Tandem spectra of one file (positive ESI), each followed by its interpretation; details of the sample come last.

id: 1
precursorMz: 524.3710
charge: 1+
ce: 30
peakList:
  62.060: 0.115  # C2H8NO+
  109.102: 0.042  # C8H13+
  155.010: 0.037
  216.065: 0.045
  352.357: 0.090  # C23H46NO+
  383.352: 1.000  # C24H47O3+
  384.354: 0.078
Interpretation: Level 3: LPE 21:0 | C26H54NO7P | [M+H]+. Eluted at 5.8 min.

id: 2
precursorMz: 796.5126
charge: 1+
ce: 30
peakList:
  86.096: 0.064  # C5H12N+
  146.982: 0.131
  184.073: 1.000  # C5H15NO4P+
  613.422: 0.257
  737.410: 0.052
Interpretation: Likely formula C43H74NO10P ([M+H]+, ion C43H75NO10P+). Likely class: Glycerophospholipids. Confidence 0.95. Eluted at 5.8 min.

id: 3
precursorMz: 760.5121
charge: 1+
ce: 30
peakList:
  95.086: 0.050  # C7H11+
  99.080: 0.061  # C6H11O+
  109.101: 0.054  # C8H13+
  184.073: 1.000  # C5H15NO4P+
  275.199: 0.055  # C18H27O2+
  293.211: 0.373  # C18H29O3+
  619.493: 0.510  # C38H67O6+
  620.493: 0.052
  632.602: 0.040
Interpretation: The ion is C40H75NO10P+. Likely class: Glycerophospholipids. Confidence 0.97. Eluted at 5.9 min.

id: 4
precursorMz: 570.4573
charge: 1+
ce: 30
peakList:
  88.112: 0.294
  89.060: 0.849  # C4H9O2+
  133.085: 1.000  # C6H13O3+
  177.112: 0.337  # C8H17O4+
  371.231: 0.331
  523.866: 0.200
Interpretation: The ion is C29H64NO9+. Likely class: Organooxygen compounds. Confidence 0.97. Eluted at 6.0 min.

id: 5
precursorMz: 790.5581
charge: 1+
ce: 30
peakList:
  86.097: 0.036
  184.073: 1.000  # C5H15NO4P+
  185.076: 0.065
Interpretation: Likely formula C42H80NO10P ([M+H]+, ion C42H81NO10P+). Likely class: Glycerophospholipids. Confidence 0.94. Eluted at 6.0 min.

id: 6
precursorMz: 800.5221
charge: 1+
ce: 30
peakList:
  86.096: 0.036
  184.073: 1.000  # C5H15NO4P+
Interpretation: Likely formula C46H74NO8P ([M+H]+, ion C46H75NO8P+). Likely class: Glycerophospholipids. Confidence 0.96. Eluted at 6.0 min.

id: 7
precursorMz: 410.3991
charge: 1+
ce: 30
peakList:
  62.060: 1.000  # C2H8NO+
  83.086: 0.222  # C6H11+
  96.064: 0.146
  164.204: 0.149
  195.100: 0.124
  210.985: 0.177
  311.294: 0.908  # C20H39O2+ (loss of C6H13N)
  328.321: 1.000  # C20H42NO2+ (loss of C6H10)
  410.400: 0.540  # precursor
Interpretation: [M+H]+ of NAE 24:1, C26H51NO2 (rule-based lipid annotation). Eluted at 6.1 min.

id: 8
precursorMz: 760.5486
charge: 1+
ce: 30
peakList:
  86.096: 0.030
  184.073: 1.000  # C5H15NO4P+
Interpretation: Likely formula C41H78NO9P ([M+H]+, ion C41H79NO9P+). Likely class: Glycerophospholipids. Confidence 0.99. Eluted at 6.1 min.

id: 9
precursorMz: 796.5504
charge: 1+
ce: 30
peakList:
  184.073: 1.000  # C5H15NO4P+
Interpretation: Likely formula C44H78NO9P ([M+H]+, ion C44H79NO9P+). Likely class: Glycerophospholipids. Confidence 0.96. Eluted at 6.1 min.

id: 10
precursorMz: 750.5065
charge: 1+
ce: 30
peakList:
  86.096: 0.033
  184.073: 1.000  # C5H15NO4P+
Interpretation: Likely formula C42H72NO8P ([M+H]+, ion C42H73NO8P+). Likely class: Glycerophospholipids. Confidence 0.94. Eluted at 6.2 min.

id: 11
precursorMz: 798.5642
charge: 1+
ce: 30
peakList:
  86.096: 0.040
  146.982: 0.036
  184.073: 1.000  # C5H15NO4P+
  615.438: 0.038
  798.563: 0.042  # precursor
Interpretation: Lipid PC 36:4;O (C44H80NO9P, [M+H]+); chains and positions are not fixed. Confidence 0.98. Eluted at 6.2 min.

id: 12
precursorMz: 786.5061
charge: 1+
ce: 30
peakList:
  86.096: 0.041  # C5H12N+
  91.054: 0.034
  170.057: 0.064  # C4H13NO4P+
  184.073: 1.000  # C5H15NO4P+
  185.077: 0.038
  333.242: 0.033
  617.456: 0.085  # C41H61O4+
Interpretation: The ion is C45H73NO8P+. Likely class: Glycerophospholipids. Confidence 1.00. Eluted at 6.3 min.

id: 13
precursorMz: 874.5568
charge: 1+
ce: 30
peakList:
  146.982: 0.195  # C2H5NaO4P+
  184.073: 0.463
  645.449: 1.000
  646.452: 0.111
  673.480: 0.158
  691.491: 0.528
  769.441: 0.577
  770.447: 0.057
  815.484: 0.139
  828.511: 0.354  # C45H76NNaO9P+ (loss of C2H6O)
Interpretation: The ion is C47H82NNaO10P+. Another ion of the same compound would help confirm this. Confidence 0.96. Eluted at 6.3 min.

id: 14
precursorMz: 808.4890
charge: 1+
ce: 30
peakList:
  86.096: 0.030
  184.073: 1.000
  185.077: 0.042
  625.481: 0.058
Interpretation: The ion is C45H72NNaO8P+. Likely class: Glycerophospholipids. Another ion of the same compound would help confirm this. Confidence 0.91. Eluted at 6.3 min.

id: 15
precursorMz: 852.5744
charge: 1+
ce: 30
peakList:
  184.073: 1.000  # C5H15NO4P+
Interpretation: The ion is C47H83NO10P+. Confidence 0.98. Eluted at 6.4 min.

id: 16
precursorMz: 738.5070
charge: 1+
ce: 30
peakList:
  184.073: 1.000  # C5H15NO4P+
Interpretation: Likely formula C41H72NO8P ([M+H]+, ion C41H73NO8P+). Likely class: Glycerophospholipids. Confidence 0.99. Eluted at 6.4 min.

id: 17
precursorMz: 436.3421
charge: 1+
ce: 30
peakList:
  59.060: 0.101
  74.097: 0.109
  99.044: 0.169  # C5H7O2+
  138.879: 0.094
  149.023: 1.000  # C8H5O3+
  167.034: 0.173  # C8H7O4+
  225.069: 0.109
  371.300: 0.109
Interpretation: Likely formula C26H42O4 ([M+NH4]+, ion C26H46NO4+). Likely class: Benzene and substituted derivatives. Confidence 0.92. Eluted at 6.4 min.

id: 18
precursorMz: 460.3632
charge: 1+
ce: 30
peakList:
  59.060: 0.048
  83.085: 0.035
  85.102: 0.047  # C6H13+
  88.112: 0.082
  95.086: 0.081  # C7H11+
  109.101: 0.045  # C8H13+
  119.086: 0.078  # C9H11+
  159.065: 1.000  # C7H11O4+
  267.268: 0.060  # C18H35O+
  383.315: 0.603  # C23H43O4+ (loss of C2H7NO2)
Interpretation: The ion is C25H50NO6+. Likely class: Glycerolipids. Confidence 0.99. Eluted at 6.4 min.

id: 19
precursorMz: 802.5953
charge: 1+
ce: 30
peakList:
  86.096: 0.033
  184.073: 1.000  # C5H15NO4P+
  185.077: 0.039
Interpretation: Lipid PC 36:2;O (C44H84NO9P, [M+H]+); chains and positions are not fixed. Confidence 0.93. Eluted at 6.4 min.

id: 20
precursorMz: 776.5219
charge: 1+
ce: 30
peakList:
  86.096: 0.035
  184.073: 1.000  # C5H15NO4P+
Interpretation: Likely formula C44H74NO8P ([M+H]+, ion C44H75NO8P+). Likely class: Glycerophospholipids. Confidence 0.98. Eluted at 6.4 min.

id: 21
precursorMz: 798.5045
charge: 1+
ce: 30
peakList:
  86.096: 0.174  # C5H12N+
  146.982: 0.422  # C2H5NaO4P+
  184.073: 1.000
  593.458: 0.068
  615.438: 0.658
  616.441: 0.044
  739.427: 0.168  # C41H65NaO8P+ (loss of C3H9N)
  798.515: 0.079
Interpretation: The ion is C44H74NNaO8P+. Likely class: Glycerophospholipids. Confidence 0.97. Eluted at 6.4 min.

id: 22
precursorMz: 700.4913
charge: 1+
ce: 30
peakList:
  86.096: 0.048  # C5H12N+
  184.073: 1.000  # C5H15NO4P+
Interpretation: Fragments are those of a phosphatidylcholine. Mass fits PC 30:3, C38H70NO8P, as [M+H]+. Eluted at 6.4 min.

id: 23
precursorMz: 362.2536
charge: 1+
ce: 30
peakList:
  97.065: 0.905  # C6H9O+
  99.044: 1.000  # C5H7O2+
  232.755: 0.522
  339.135: 0.499
Interpretation: The ion is C18H36NO6+. Confidence 0.90. Eluted at 6.5 min.

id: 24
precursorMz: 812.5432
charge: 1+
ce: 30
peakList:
  86.096: 0.047  # C5H12N+
  184.073: 1.000  # C5H15NO4P+
Interpretation: The ion is C44H79NO10P+. Likely class: Glycerophospholipids. Confidence 0.97. Eluted at 6.5 min.

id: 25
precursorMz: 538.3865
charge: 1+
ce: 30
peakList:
  62.060: 0.124  # C2H8NO+
  84.877: 0.073
  122.023: 0.076  # C6H4NO2+
  366.375: 0.095
  397.367: 1.000  # C25H49O3+
Interpretation: LPE 22:0, C27H56NO7P, [M+H]+; lysophosphatidylethanolamine by its class-specific fragments. Eluted at 6.5 min.

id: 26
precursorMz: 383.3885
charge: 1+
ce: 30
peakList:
  57.070: 0.466  # C4H9+
  69.070: 0.230  # C5H9+
  71.086: 0.280  # C5H11+
  81.070: 0.650  # C6H9+
  83.085: 0.759  # C6H11+
  95.085: 1.000  # C7H11+
  97.101: 0.714  # C7H13+
  109.101: 0.907  # C8H13+
  111.116: 0.299  # C8H15+
  123.117: 0.516  # C9H15+
Interpretation: Likely formula C25H50O2 ([M+H]+, ion C25H51O2+). Confidence 0.96. Eluted at 6.6 min.

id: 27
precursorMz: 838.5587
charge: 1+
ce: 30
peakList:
  184.073: 1.000  # C5H15NO4P+
Interpretation: The ion is C46H81NO10P+. Likely class: Glycerophospholipids. Confidence 0.97. Eluted at 6.6 min.

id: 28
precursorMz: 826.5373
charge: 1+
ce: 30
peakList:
  184.073: 1.000  # C5H15NO4P+
Interpretation: Lipid PC 40:10 (C48H76NO8P, [M+H]+); chains and positions are not fixed. Confidence 0.99. Eluted at 6.6 min.

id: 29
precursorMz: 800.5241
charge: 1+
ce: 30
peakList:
  86.096: 0.031
  184.073: 1.000  # C5H15NO4P+
  185.076: 0.030
  219.174: 0.207  # C15H23O+
Interpretation: Likely formula C46H74NO8P ([M+H]+, ion C46H75NO8P+). Likely class: Glycerophospholipids. Confidence 0.95. Eluted at 6.7 min.

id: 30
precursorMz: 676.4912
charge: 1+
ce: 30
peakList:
  184.073: 1.000  # C5H15NO4P+
Interpretation: PC 28:1, C36H70NO8P, [M+H]+; phosphatidylcholine by its class-specific fragments. Eluted at 6.7 min.

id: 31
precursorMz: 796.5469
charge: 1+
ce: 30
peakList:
  86.096: 0.047  # C5H12N+
  184.052: 0.045
  184.073: 1.000  # C5H15NO4P+
Interpretation: Likely formula C44H78NO9P ([M+H]+, ion C44H79NO9P+). Likely class: Glycerophospholipids. Confidence 0.96. Eluted at 6.7 min.

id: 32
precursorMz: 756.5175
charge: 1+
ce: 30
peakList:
  93.069: 0.115  # C7H9+
  184.074: 0.448  # C5H15NO4P+
  229.762: 0.097
  277.217: 0.422  # C18H29O2+
  303.251: 0.108
  430.453: 0.098
  615.498: 1.000  # C39H67O5+
Interpretation: The ion is C41H75NO9P+. Likely class: Glycerophospholipids. Confidence 0.97. Eluted at 6.9 min.

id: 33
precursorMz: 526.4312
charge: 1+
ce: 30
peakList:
  89.060: 0.942
  133.086: 1.000
  134.147: 0.249
  173.789: 0.247
  177.113: 0.339
  316.367: 0.294
  327.202: 0.444  # C14H31O8+
Interpretation: Likely formula C27H56O8 ([M+NH4]+, ion C27H60NO8+). Likely class: Organooxygen compounds. Confidence 0.95. Eluted at 6.9 min.
Structure candidates for C27H56O8 [M+NH4]+, most likely first: CCCCCCCCCCCCCOCCOCCOCCOCCOCCOCCOCCO: 19%; CCCCCCCCCCCC(C)OCCOCCOCCOCCOCCOCCOCCO (in silico): 10%; not listed: 71%

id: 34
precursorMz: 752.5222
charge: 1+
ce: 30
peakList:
  184.073: 1.000  # C5H15NO4P+
Interpretation: Likely formula C42H74NO8P ([M+H]+, ion C42H75NO8P+). Likely class: Glycerophospholipids. Confidence 0.99. Eluted at 6.9 min.

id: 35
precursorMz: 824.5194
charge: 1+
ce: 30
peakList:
  146.982: 0.535  # C2H5NaO4P+
  184.073: 0.159
  335.258: 0.031
  619.472: 0.064  # C41H63O4+
  641.454: 1.000
  642.457: 0.096
  765.445: 0.220  # C43H67NaO8P+ (loss of C3H9N)
  824.519: 0.111  # precursor
Interpretation: Likely formula C46H76NO8P ([M+Na]+, ion C46H76NNaO8P+). Likely class: Glycerophospholipids. Confidence 0.99. Eluted at 7.0 min.

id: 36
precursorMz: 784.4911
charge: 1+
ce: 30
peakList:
  91.054: 0.460  # C7H7+
  93.070: 0.414  # C7H9+
  95.085: 0.301  # C7H11+
  105.070: 0.303  # C8H9+
  117.070: 0.350  # C9H9+
  119.085: 0.389  # C9H11+
  131.085: 0.532  # C10H11+
  145.101: 0.304  # C11H13+
  359.258: 0.726  # C23H35O3+
  643.471: 1.000  # C43H63O4+
Interpretation: The ion is C45H71NO8P+. Likely class: Glycerophospholipids. Confidence 0.99. Eluted at 7.0 min.

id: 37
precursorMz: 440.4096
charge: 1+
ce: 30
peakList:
  62.060: 0.056  # C2H8NO+
  85.065: 0.025
  123.117: 0.033  # C9H15+
  283.263: 0.180  # C18H35O2+
  300.289: 0.149  # C18H38NO2+
  340.321: 0.713  # C21H42NO2+
  341.326: 0.036
  440.410: 1.000  # precursor
Interpretation: Likely formula C27H53NO3 ([M+H]+, ion C27H54NO3+). Confidence 0.95. Eluted at 7.0 min.
Structure candidates for C27H53NO3 [M+H]+, most likely first: CCCCCCCCCCCCCCCC(=O)OCCN1C(C)(C)CC(O)CC1(C)C (in silico): 20%; not listed: 80%

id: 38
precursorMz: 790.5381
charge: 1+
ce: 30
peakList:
  86.096: 0.035
  184.073: 1.000  # C5H15NO4P+
Interpretation: Tentative composition C45H77NO8P+. Eluted at 7.1 min.

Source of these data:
Organism or sample type: Caenorhabditis elegans
MS platform: Thermo Orbitrap ID-X Tribrid
Time: day 1 adult
Medium: NGM plates with OP50, 51 mM NaCl
Method: positive mode lipidomics, C18
Genotype: wild type
Material: whole worms (day 1 adults)
This injection: sample source: C.Elegans tissue
Data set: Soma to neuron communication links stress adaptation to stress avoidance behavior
